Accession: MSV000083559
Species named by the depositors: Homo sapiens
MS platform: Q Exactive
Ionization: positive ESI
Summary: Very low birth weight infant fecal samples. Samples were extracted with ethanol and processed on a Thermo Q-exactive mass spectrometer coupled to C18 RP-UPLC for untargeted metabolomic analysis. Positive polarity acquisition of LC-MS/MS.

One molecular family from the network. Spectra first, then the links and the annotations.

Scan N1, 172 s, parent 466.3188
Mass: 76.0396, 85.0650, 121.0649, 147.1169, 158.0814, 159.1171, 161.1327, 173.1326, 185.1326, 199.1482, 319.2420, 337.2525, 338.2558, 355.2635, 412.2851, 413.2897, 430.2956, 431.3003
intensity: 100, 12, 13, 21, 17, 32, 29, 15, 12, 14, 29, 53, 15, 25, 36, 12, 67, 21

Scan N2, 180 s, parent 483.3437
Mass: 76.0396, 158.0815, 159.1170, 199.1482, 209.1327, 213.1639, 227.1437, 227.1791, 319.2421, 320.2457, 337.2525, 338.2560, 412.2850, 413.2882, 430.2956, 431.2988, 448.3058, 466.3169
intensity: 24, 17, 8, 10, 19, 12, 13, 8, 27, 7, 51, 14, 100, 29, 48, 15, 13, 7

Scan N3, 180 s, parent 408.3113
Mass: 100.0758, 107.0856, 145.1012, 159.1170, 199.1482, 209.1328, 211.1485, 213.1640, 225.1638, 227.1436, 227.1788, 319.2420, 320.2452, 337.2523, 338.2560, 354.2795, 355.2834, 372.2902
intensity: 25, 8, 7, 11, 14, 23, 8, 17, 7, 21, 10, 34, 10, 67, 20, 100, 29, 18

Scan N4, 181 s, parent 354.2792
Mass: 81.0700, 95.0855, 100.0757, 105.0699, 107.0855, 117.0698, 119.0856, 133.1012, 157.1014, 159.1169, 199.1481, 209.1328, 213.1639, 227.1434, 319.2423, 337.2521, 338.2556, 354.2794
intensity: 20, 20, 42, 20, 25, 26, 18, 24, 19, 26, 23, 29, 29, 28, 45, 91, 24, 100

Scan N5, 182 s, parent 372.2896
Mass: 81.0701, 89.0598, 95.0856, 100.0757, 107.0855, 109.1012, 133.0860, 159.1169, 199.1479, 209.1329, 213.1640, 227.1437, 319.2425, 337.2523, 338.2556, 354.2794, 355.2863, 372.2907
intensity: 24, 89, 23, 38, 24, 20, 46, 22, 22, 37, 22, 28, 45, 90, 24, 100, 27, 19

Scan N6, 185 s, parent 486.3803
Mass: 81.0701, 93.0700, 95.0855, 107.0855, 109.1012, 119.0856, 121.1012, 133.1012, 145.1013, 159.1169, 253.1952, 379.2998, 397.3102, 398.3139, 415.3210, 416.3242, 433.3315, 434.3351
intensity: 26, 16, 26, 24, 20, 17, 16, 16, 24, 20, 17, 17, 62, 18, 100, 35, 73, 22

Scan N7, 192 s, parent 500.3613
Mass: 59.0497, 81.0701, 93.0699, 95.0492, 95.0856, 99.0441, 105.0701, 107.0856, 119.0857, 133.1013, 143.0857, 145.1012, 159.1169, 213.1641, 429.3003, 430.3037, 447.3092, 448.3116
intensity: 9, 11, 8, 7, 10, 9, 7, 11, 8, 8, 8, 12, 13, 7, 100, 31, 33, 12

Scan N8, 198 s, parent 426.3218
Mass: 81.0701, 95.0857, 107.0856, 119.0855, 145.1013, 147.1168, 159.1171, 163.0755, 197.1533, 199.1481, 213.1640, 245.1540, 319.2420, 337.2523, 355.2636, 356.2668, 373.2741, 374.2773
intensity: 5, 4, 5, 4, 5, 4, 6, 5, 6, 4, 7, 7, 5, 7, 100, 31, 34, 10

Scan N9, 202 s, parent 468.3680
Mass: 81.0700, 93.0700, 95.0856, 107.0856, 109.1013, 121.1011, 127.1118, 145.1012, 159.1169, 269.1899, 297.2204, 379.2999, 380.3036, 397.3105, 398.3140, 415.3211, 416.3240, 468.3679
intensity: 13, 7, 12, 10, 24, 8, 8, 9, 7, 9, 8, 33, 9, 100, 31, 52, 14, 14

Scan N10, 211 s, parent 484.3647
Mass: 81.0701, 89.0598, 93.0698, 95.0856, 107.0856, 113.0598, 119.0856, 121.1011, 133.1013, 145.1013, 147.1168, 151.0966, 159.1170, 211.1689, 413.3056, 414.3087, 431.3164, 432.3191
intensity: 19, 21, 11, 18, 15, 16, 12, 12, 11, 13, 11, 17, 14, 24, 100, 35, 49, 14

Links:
N2 = N1 +H3N (17.0250)
N2 = N8 +C2H3NO (57.0219)
N1 = N3 +C2H2O2 (58.0074)
N9 = N8 +C3H6 (42.0462)
N6 = N8 +C3H8O (60.0585)
N7 = N8 +C3H6O2 (74.0394)
N10 = N8 +C3H6O (58.0429)
N3 = N5 +H4O2 (36.0218)
N3 = N4 +H6O3 (54.0322)

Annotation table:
N2: C26H43NO6, [M+NH4]+: glycocholic acid or an isomer (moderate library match). CC(CCC(=O)NCC(=O)O)C1CCC2C3C(O)CC4CC(O)CCC4(C)C3CC(O)C12C. Belongs to Lipids and lipid-like molecules / Steroids and steroid derivatives.
N1: Fragment formulas: 412.2851 C26H38NO3+, 337.2525 C24H33O+, 159.1171 C12H15+, 76.0396 C2H6NO2+. Level 3: C26H43NO6 | [M+H]+ | glycohyocholic acid or isomer | C1CC2(C)C(CC1O)C(O)C(O)C1C3CCC(C(C)CCC(=O)NCC(=O)O)C3(C)CCC12 The isomer glycocholic acid (CC(CCC(=O)NCC(=O)O)C1CCC2C3C(O)CC4CC(O)CCC4(C)C3CC(O)C12C) fits about as well.
N8: Peaks explained: 373.2741 C24H37O3+, 355.2636 C24H35O2+, 337.2523 C24H33O+, 213.1640 C16H21+. Neutral formula C24H40O5 ([M+NH4]+); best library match cholic acid, SMILES CC(CCC(=O)O)C1CCC2C3C(O)CC4CC(O)CCC4(C)C3CC(O)C12C. Regioisomers cannot be ruled out by MS2.
N3: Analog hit: a known compound | CC(CCC(=O)OCCN)C1CCC2C3C(O)CC4CC(O)CCC4(C)C3CC(O)C12C | [M+H]+ | delta -44.0262 | -C2H4O. Formula C24H41NO4, [M+H]+. The formula is firmer than the structure.
N9: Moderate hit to trihydroxycholestanoic acid, CC(CCCC(C)C1CCC2C3C(O)CC4CC(O)CCC4(C)C3CC(O)C12C)C(=O)O; C27H46O5 as [M+NH4]+. The formula is firmer than the structure.
N6: Tentative composition C27H52NO6+.
N7: C27H50NO7+; most likely C27H46O7 as [M+NH4]+. No structure assigned. Class: Steroids and steroid derivatives.
N10: C27H50NO6+; most likely C27H46O6 as [M+NH4]+. No structure assigned. Class: Steroids and steroid derivatives.
N5: Composition C24H38NO2+; not identified further.
N4: Tentative composition C24H36NO+. Another ion of the same compound would help confirm this. May be an in-source fragment of N5.
